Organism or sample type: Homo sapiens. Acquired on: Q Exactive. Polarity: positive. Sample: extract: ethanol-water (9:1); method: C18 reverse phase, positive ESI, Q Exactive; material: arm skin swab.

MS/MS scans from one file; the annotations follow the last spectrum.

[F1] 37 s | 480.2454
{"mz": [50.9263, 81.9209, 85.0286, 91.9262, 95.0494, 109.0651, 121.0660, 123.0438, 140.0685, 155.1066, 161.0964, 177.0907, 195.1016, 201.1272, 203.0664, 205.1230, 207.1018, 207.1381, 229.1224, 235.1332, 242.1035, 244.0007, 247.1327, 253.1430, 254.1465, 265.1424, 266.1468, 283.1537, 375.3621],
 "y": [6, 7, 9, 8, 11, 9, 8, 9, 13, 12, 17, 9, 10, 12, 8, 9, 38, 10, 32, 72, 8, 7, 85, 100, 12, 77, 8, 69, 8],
 "ann": ["", "", "C4H5O2+", "", "C6H7O+", "C7H9O+", "C8H9O+", "C7H7O2+", "", "C9H15O2+", "C11H13O+", "C11H13O2+", "C11H15O3+", "C14H17O+", "", "C13H17O2+", "C12H15O3+", "C13H19O2+", "C15H17O2+", "C14H19O3+", "C11H16NO5+", "", "C15H19O3+", "C14H21O4+", "", "", "", "C15H23O5+ (C6H15NO6 lost)", ""]}
[F2] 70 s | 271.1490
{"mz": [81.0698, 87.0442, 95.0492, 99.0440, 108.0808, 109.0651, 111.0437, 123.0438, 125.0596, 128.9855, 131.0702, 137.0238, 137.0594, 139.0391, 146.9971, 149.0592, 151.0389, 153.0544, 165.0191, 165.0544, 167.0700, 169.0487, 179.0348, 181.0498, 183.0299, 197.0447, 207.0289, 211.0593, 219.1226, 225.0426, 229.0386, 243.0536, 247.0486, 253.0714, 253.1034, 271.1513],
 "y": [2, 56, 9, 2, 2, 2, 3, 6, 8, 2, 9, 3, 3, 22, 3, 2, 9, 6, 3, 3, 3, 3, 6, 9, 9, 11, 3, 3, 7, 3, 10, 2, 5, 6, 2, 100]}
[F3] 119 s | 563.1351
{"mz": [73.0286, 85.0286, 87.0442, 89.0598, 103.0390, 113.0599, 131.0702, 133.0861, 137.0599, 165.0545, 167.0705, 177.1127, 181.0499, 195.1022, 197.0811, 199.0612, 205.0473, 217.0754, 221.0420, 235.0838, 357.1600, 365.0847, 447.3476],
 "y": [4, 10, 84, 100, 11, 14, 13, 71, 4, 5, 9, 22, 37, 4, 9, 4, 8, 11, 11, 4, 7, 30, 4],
 "ann": ["C3H5O2+", "C4H5O2+", "C4H7O2+", "C4H9O2+", "C4H7O3+", "C6H9O2+", "C6H11O3+", "C6H13O3+", "C8H9O2+", "C9H9O3+", "C9H11O3+", "C8H17O4+", "C9H9O4+", "C11H15O3+", "C10H13O4+", "C9H11O5+", "C9H10NaO4+", "", "C9H10NaO5+", "", "", "", ""]}
[F4] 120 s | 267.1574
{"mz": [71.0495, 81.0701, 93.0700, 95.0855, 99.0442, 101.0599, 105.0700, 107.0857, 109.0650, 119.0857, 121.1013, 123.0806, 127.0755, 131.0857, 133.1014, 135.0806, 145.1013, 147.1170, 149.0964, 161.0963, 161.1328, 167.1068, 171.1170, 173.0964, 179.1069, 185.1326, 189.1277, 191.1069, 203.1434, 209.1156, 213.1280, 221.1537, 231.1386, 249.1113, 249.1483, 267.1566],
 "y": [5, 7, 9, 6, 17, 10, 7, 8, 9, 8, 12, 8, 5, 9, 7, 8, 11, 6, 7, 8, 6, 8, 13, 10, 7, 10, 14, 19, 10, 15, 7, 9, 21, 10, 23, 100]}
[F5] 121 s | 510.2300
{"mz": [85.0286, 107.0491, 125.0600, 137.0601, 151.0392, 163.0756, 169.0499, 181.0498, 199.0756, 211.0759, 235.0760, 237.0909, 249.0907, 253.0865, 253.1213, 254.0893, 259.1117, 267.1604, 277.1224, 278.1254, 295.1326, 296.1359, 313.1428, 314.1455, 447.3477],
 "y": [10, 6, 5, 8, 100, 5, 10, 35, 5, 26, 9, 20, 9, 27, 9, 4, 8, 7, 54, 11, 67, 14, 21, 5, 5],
 "ann": ["C4H5O2+", "C7H7O+", "C7H9O2+", "C8H9O2+", "C8H7O3+", "C10H11O2+", "C8H9O4+", "C9H9O4+", "C13H11O2+", "C14H11O2+", "C16H11O2+", "C16H13O2+", "C17H13O2+", "C16H13O3+", "C17H17O2+", "", "C19H15O+", "C15H23O4+", "C19H17O2+", "", "", "", "C19H21O4+ (C6H15NO6 lost)", "", ""]}
[F6] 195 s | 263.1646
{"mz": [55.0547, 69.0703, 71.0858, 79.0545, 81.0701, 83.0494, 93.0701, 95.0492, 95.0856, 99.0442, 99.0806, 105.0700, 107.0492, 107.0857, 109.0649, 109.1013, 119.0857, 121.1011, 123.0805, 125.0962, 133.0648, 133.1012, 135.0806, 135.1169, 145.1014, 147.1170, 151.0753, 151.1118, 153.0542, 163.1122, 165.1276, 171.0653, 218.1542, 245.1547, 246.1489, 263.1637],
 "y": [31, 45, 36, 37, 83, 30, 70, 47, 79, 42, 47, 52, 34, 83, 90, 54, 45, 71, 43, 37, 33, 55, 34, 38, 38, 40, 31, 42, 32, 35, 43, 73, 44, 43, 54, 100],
 "ann": ["C4H7+", "C5H9+ (C11H14O3 lost)", "", "C6H7+ (C10H16O3 lost)", "C6H9+ (C10H14O3 lost)", "C5H7O+ (C11H16O2 lost)", "C7H9+ (C9H14O3 lost)", "C6H7O+ (C10H16O2 lost)", "C7H11+ (C9H12O3 lost)", "", "", "C8H9+ (C8H14O3 lost)", "C7H7O+ (C9H16O2 lost)", "C8H11+ (C8H12O3 lost)", "C7H9O+ (C9H14O2 lost)", "C8H13+ (C8H10O3 lost)", "C9H11+ (C7H12O3 lost)", "", "", "", "C9H9O+ (C7H14O2 lost)", "C10H13+ (C6H10O3 lost)", "C9H11O+ (C7H12O2 lost)", "C10H15+ (C6H8O3 lost)", "C11H13+ (C5H10O3 lost)", "C11H15+ (C5H8O3 lost)", "", "C10H15O+ (C6H8O2 lost)", "", "C11H15O+ (C5H8O2 lost)", "", "", "", "C16H21O2+ (H2O lost)", "", "C16H23O3+ precursor"]}
[F7] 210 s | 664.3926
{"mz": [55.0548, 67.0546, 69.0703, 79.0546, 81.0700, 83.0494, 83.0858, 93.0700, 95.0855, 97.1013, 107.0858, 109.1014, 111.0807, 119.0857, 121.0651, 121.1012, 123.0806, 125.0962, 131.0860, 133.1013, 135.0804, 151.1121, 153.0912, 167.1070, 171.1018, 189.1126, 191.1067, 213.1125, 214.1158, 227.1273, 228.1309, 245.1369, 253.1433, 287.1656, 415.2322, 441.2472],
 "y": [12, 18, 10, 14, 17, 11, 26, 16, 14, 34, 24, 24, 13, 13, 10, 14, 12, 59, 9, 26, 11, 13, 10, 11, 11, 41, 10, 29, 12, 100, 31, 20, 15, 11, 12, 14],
 "ann": ["C4H7+", "C5H7+", "C5H9+", "C6H7+", "C6H9+", "C5H7O+", "C6H11+", "C7H9+", "C7H11+", "C7H13+", "C8H11+", "C8H13+", "C7H11O+", "C9H11+", "C8H9O+", "", "", "", "C10H11+", "C10H13+", "C9H11O+", "C10H15O+", "C9H13O2+", "C10H15O2+", "C9H15O3+", "C9H17O4+", "C12H15O2+", "C11H17O4+", "", "C12H19O4+", "", "C12H21O5+", "C14H21O4+", "C18H23O3+", "C21H35O8+", "C23H37O8+"]}
[F8] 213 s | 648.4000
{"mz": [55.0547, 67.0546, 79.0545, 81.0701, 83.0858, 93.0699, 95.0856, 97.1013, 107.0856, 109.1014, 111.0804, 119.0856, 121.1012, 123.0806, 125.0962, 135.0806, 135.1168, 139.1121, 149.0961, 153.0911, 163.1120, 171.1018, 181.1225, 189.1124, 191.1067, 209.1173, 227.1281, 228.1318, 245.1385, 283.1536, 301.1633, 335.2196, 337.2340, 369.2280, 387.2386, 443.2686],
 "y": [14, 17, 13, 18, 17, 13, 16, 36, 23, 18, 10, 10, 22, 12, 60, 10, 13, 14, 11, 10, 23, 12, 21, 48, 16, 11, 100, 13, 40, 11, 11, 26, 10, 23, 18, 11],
 "ann": ["C4H7+", "C5H7+", "C6H7+", "C6H9+", "C6H11+", "C7H9+", "C7H11+", "C7H13+", "C8H11+", "C8H13+", "C7H11O+", "C9H11+", "", "", "", "C9H11O+", "C10H15+", "C9H15O+", "C10H13O+", "C9H13O2+", "C11H15O+", "C9H15O3+", "C11H17O2+", "C9H17O4+", "C12H15O2+", "C12H17O3+", "C12H19O4+", "", "C12H21O5+", "C15H23O5+", "C15H25O6+", "", "", "C20H33O6+", "C20H35O7+", ""]}
[F9] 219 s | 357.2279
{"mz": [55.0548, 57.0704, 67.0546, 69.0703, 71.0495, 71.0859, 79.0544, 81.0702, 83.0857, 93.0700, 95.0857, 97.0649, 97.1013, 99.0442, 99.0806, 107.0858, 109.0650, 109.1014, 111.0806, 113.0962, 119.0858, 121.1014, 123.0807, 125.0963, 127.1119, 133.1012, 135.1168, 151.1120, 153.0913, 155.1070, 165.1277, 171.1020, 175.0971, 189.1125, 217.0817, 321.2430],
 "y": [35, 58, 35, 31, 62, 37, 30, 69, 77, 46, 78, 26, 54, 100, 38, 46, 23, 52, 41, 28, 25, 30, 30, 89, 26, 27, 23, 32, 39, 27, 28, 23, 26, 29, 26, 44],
 "ann": ["C4H7+", "C4H9+", "C5H7+", "C5H9+", "C4H7O+", "C5H11+", "C6H7+", "C6H9+", "C6H11+", "C7H9+", "C7H11+", "C6H9O+", "C7H13+", "C5H7O2+", "C6H11O+", "C8H11+", "C7H9O+", "C8H13+", "C7H11O+", "C7H13O+", "C9H11+", "", "", "", "C8H15O+", "C10H13+", "C10H15+", "C10H15O+", "C9H13O2+", "C9H15O2+", "C11H17O+ (C8H16O5 lost)", "C9H15O3+ (C10H18O3 lost)", "C8H15O4+ (C11H18O2 lost)", "C9H17O4+ (C10H16O2 lost)", "", ""]}
[F10] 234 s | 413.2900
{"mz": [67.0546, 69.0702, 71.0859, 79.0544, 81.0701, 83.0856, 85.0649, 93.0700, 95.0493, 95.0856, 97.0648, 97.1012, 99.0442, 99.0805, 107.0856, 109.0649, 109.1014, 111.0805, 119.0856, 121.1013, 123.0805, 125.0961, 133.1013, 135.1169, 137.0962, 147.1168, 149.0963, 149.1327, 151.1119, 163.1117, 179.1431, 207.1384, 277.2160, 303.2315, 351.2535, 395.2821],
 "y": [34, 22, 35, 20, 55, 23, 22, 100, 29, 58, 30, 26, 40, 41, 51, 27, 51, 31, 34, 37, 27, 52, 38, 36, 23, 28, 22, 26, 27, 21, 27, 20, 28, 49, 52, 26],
 "ann": ["C5H7+", "C5H9+", "C5H11+", "C6H7+", "C6H9+", "C6H11+", "C5H9O+", "C7H9+", "C6H7O+", "C7H11+", "C6H9O+", "C7H13+", "C5H7O2+", "C6H11O+", "C8H11+", "C7H9O+", "C8H13+", "C7H11O+", "C9H11+", "", "", "", "C10H13+", "C10H15+", "C9H13O+", "C11H15+", "C10H13O+", "C11H17+", "C10H15O+", "C11H15O+", "C12H19O+", "C13H19O2+", "C18H29O2+ (C5H12O4 lost)", "C20H31O2+ (C3H10O4 lost)", "C21H35O4+ (C2H6O2 lost)", "C23H39O5+ (H2O lost)"]}
[F11] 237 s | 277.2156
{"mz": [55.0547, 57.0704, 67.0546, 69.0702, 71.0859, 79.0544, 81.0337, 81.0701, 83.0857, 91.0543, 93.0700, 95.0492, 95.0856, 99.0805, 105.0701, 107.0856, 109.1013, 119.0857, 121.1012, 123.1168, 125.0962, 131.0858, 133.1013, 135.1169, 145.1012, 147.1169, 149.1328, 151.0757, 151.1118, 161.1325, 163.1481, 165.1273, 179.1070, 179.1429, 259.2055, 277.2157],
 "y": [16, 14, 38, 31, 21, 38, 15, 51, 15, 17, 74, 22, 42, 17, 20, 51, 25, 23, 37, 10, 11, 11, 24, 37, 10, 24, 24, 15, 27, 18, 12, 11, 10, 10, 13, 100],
 "ann": ["C4H7+", "C4H9+", "C5H7+", "C5H9+", "C5H11+", "C6H7+ (C10H23NaO2 lost)", "C5H5O+ (C11H25NaO lost)", "C6H9+ (C10H21NaO2 lost)", "C6H11+ (C10H19NaO2 lost)", "C7H7+ (C9H23NaO2 lost)", "C7H9+ (C9H21NaO2 lost)", "C6H7O+ (C10H23NaO lost)", "C7H11+ (C9H19NaO2 lost)", "C6H11O+ (C10H19NaO lost)", "C8H9+ (C8H21NaO2 lost)", "C8H11+ (C8H19NaO2 lost)", "C8H13+ (C8H17NaO2 lost)", "C9H11+ (C7H19NaO2 lost)", "", "C9H15+ (C7H15NaO2 lost)", "", "", "C10H13+ (C6H17NaO2 lost)", "C10H15+ (C6H15NaO2 lost)", "", "C11H15+ (C5H15NaO2 lost)", "C11H17+ (C5H13NaO2 lost)", "", "C10H15O+ (C6H15NaO lost)", "", "C12H19+ (C4H11NaO2 lost)", "C11H17O+ (C5H13NaO lost)", "", "C12H19O+ (C4H11NaO lost)", "", "C16H30NaO2+ precursor"]}
[F12] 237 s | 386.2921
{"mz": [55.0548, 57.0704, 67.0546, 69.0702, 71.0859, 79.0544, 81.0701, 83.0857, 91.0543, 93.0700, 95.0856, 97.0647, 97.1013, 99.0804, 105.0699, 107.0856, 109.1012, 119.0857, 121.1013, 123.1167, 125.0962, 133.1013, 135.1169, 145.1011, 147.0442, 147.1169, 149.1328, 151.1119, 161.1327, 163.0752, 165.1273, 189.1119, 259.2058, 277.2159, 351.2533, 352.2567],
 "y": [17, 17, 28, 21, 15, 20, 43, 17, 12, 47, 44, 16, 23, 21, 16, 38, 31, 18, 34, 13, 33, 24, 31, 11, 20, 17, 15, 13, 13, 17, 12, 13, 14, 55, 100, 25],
 "ann": ["", "", "", "", "C5H11+", "C6H7+", "C6H9+", "C6H11+", "C7H7+", "C7H9+", "C7H11+", "C6H9O+", "C7H13+", "C6H11O+", "C8H9+", "C8H11+", "C8H13+", "C9H11+", "", "C9H15+", "", "C10H13+", "C10H15+", "", "", "C11H15+", "C11H17+", "C10H15O+", "C12H17+", "", "C11H17O+", "", "C18H27O+ (C3H13NO4 lost)", "C18H29O2+ (C3H11NO3 lost)", "C21H35O4+ (H2O + NH3 lost)", ""]}
[F13] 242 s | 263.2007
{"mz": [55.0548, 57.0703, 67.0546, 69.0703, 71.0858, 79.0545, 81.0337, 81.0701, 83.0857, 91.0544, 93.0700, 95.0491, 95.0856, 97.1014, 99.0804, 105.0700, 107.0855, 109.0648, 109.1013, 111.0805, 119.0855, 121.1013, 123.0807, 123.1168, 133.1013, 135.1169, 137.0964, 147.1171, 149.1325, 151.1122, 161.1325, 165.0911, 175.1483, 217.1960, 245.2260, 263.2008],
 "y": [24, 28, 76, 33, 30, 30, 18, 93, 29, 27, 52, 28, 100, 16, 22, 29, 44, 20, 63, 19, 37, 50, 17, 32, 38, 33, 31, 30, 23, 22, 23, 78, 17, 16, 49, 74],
 "ann": ["C4H7+", "C4H9+", "C5H7+ (C12H20O2 lost)", "C5H9+ (C12H18O2 lost)", "", "C6H7+ (C11H20O2 lost)", "", "C6H9+ (C11H18O2 lost)", "C6H11+ (C11H16O2 lost)", "C7H7+ (C10H20O2 lost)", "C7H9+ (C10H18O2 lost)", "C6H7O+ (C11H20O lost)", "C7H11+ (C10H16O2 lost)", "C7H13+ (C10H14O2 lost)", "C6H11O+ (C11H16O lost)", "C8H9+ (C9H18O2 lost)", "C8H11+ (C9H16O2 lost)", "C7H9O+ (C10H18O lost)", "C8H13+ (C9H14O2 lost)", "C7H11O+ (C10H16O lost)", "C9H11+ (C8H16O2 lost)", "", "", "C9H15+ (C8H12O2 lost)", "C10H13+ (C7H14O2 lost)", "C10H15+ (C7H12O2 lost)", "C9H13O+ (C8H14O lost)", "C11H15+ (C6H12O2 lost)", "C11H17+ (C6H10O2 lost)", "C10H15O+ (C7H12O lost)", "C12H17+ (C5H10O2 lost)", "C10H13O2+ (C7H14 lost)", "C13H19+ (C4H8O2 lost)", "", "", "C17H27O2+ precursor"]}
[F14] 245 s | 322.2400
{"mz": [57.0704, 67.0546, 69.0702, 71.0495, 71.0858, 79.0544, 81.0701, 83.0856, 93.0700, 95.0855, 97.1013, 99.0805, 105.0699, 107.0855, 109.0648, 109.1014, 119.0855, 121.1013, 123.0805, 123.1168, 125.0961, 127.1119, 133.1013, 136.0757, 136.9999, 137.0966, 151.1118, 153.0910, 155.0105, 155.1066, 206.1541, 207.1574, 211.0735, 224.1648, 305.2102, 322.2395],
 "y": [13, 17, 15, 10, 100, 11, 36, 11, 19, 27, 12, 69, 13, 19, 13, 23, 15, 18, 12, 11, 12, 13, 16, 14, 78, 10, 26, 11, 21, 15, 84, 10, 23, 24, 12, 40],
 "ann": ["C4H9+", "C5H7+", "C5H9+", "C4H7O+", "C5H11+", "C6H7+", "C6H9+", "C6H11+", "C7H9+", "C7H11+", "C7H13+", "C6H11O+", "C8H9+", "C8H11+", "C7H9O+", "C8H13+", "C9H11+", "", "", "C9H15+ (C10H17NO3 lost)", "", "C8H15O+ (C11H17NO2 lost)", "C10H13+ (C9H19NO3 lost)", "C8H10NO+ (C11H22O2 lost)", "", "C9H13O+ (C10H19NO2 lost)", "C10H15O+ (C9H17NO2 lost)", "C9H13O2+ (C10H19NO lost)", "", "C9H15O2+ (C10H17NO lost)", "C13H20NO+ (C6H12O2 lost)", "", "", "C13H22NO2+ (C6H10O lost)", "C19H29O3+ (NH3 lost)", "C19H32NO3+ precursor"]}
[F15] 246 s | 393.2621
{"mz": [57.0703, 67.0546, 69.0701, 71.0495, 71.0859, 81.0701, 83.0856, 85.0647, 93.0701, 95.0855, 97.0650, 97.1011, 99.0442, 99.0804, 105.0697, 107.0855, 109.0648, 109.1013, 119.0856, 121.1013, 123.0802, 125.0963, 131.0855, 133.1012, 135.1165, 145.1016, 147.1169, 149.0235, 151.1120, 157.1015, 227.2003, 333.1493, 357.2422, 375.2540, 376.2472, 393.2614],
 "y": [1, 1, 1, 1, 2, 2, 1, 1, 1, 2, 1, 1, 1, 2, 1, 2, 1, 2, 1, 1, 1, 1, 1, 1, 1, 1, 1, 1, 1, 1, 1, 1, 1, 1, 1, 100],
 "ann": ["C4H9+", "C5H7+", "C5H9+", "C4H7O+", "C5H11+", "C6H9+", "C6H11+", "C5H9O+", "C7H9+", "C7H11+", "C6H9O+", "C7H13+", "C5H7O2+", "C6H11O+", "C8H9+", "C8H11+", "C7H9O+", "C8H13+", "C9H11+", "", "", "", "C10H11+", "C10H13+", "C10H15+", "C11H13+", "C11H15+", "C8H5O3+", "C10H15O+", "C12H13+", "C14H27O2+ (C9H10O3 lost)", "", "C23H33O3+ (2 H2O lost)", "C23H35O4+ (H2O lost)", "", "C23H37O5+ precursor"]}
[F16] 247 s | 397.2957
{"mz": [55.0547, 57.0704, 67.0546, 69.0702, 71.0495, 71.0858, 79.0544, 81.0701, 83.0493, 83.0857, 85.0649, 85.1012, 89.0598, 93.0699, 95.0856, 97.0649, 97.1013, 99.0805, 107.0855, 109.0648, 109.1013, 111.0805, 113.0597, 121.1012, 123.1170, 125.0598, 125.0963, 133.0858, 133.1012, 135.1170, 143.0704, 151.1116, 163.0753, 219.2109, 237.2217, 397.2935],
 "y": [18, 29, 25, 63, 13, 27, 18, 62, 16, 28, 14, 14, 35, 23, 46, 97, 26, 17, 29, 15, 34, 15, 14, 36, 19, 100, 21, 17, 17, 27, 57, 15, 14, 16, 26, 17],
 "ann": ["C4H7+", "C4H9+", "C5H7+", "C5H9+", "C4H7O+", "C5H11+", "C6H7+", "C6H9+", "C5H7O+", "C6H11+", "C5H9O+", "C6H13+", "", "C7H9+", "C7H11+", "C6H9O+", "C7H13+", "C6H11O+", "C8H11+", "C7H9O+", "C8H13+", "C7H11O+", "C6H9O2+", "", "C9H15+", "C7H9O2+", "", "", "C10H13+", "C10H15+", "C7H11O3+", "C10H15O+", "C10H11O2+", "C16H27+ (C7H14O5 lost)", "C16H29O+ (C7H12O4 lost)", "C23H41O5+ precursor"]}
[F17] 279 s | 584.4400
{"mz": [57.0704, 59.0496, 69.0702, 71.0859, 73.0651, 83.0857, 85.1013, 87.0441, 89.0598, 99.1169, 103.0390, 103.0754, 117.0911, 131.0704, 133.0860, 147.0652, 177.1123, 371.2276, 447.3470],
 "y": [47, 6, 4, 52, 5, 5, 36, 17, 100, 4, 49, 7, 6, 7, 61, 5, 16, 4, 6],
 "ann": ["C4H9+", "", "C5H9+", "C5H11+", "C4H9O+", "C6H11+", "C6H13+", "C4H7O2+", "C4H9O2+", "C7H15+", "", "", "C6H13O2+", "C6H11O3+", "C6H13O3+", "", "C8H17O4+", "", ""]}
[F18] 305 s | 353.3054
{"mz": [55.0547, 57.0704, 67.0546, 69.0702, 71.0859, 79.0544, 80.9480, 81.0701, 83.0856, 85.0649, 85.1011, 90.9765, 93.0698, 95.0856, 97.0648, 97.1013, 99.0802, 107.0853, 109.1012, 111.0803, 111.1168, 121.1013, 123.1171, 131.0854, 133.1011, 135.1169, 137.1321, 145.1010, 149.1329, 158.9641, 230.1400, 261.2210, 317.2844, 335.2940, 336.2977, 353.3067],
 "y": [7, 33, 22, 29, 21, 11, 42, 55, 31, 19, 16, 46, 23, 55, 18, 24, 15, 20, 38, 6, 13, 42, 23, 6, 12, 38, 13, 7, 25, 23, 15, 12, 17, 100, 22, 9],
 "ann": ["C4H7+", "C4H9+", "C5H7+", "C5H9+", "C5H11+", "C6H7+", "", "C6H9+", "C6H11+", "C5H9O+", "C6H13+", "", "C7H9+", "C7H11+", "C6H9O+", "C7H13+", "C6H11O+", "C8H11+", "C8H13+", "C7H11O+", "C8H15+", "", "C9H15+", "", "C10H13+", "C10H15+", "C10H17+", "", "C11H17+", "", "", "", "C22H37O+ (2 H2O lost)", "C22H39O2+ (H2O lost)", "", "C22H41O3+ precursor"]}

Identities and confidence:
F1 (480.2454): C21H38NO11+; most likely C21H34O11 as [M+NH4]+. No structure assigned.
F2 (271.1490): No annotation.
F3 (563.1351): C24H28NaO14+; most likely C24H28O14 as [M+Na]+. No structure assigned. Class: Tannins.
Candidates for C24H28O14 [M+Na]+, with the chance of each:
- COc1cc(C(=O)OCC2OC(Oc3c(OC)cc(C(=O)O)cc3OC)C(O)C(O)C2O)cc(OC)c1O 0.50
- COc1cc(C(=O)OCC2OC(OC(=O)c3cc(OC)c(O)c(OC)c3)C(O)C(O)C2O)cc(OC)c1O 0.11
- other 0.39
F4 (267.1574): No confident match or formula.
F5 (510.2300): C25H36NO10+; most likely C25H32O10 as [M+NH4]+. No structure assigned.
F6 (263.1646): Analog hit: FA 18:3;O2 | [M+H-H2O]+ | delta -30.0470 | -C2H6. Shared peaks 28, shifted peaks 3. Ion formula C16H23O3+. Treat the relationship as a lead only.
F7 (664.3926): C32H58NO13+; most likely C32H54O13 as [M+NH4]+. No structure assigned.
F8 (648.4000): C32H58NO12+; most likely C32H54O12 as [M+NH4]+. No structure assigned.
F9 (357.2279): Ion formula C19H33O6+; adduct and structure open. Another ion of the same compound would help confirm this.
F10 (413.2900): C23H41O6+; most likely C23H40O6 as [M+H]+. No structure assigned.
F11 (277.2156): Ion formula C16H30NaO2+; adduct and structure open. Another ion of the same compound would help confirm this.
F12 (386.2921): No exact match. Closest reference: MG 18:2 ([M+NH4]+ 372.3108), shifted by +13.9793 (+O -H2). 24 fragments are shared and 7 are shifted. So [M+NH4]+ of C21H36O5. The scaffold is a hypothesis.
F13 (263.2007): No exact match. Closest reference: b-Caryophyllene oxide, C=C1CCC2OC2(C)CCC2C1CC2(C)C ([M+H]+ 221.1900), shifted by +42.0106 (+C2H2O). (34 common, 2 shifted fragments) Formula C17H26O2, [M+H]+. The formula is firmer than the structure.
F14 (322.2400): Ion formula C19H32NO3+; adduct and structure open.
F15 (393.2621): Ion formula probably C23H37O5+.
F16 (397.2957): Ion formula probably C23H41O5+.
F17 (584.4400): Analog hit: Polidocanol | CCCCCCCCCCCCOCCOCCOCCOCCOCCOCCOCCOCCOCCO | [M+NH4]+ | delta -16.0313 | -CH4. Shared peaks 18, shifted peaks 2. Formula C29H58O10, [M+NH4]+. The scaffold is a hypothesis.
F18 (353.3054): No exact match. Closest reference: FA 18:1 ([M+H]+ 283.2632), shifted by +70.0419 (+C4H6O). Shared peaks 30, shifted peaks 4. Formula C22H40O3, [M+H]+. The scaffold is a hypothesis.
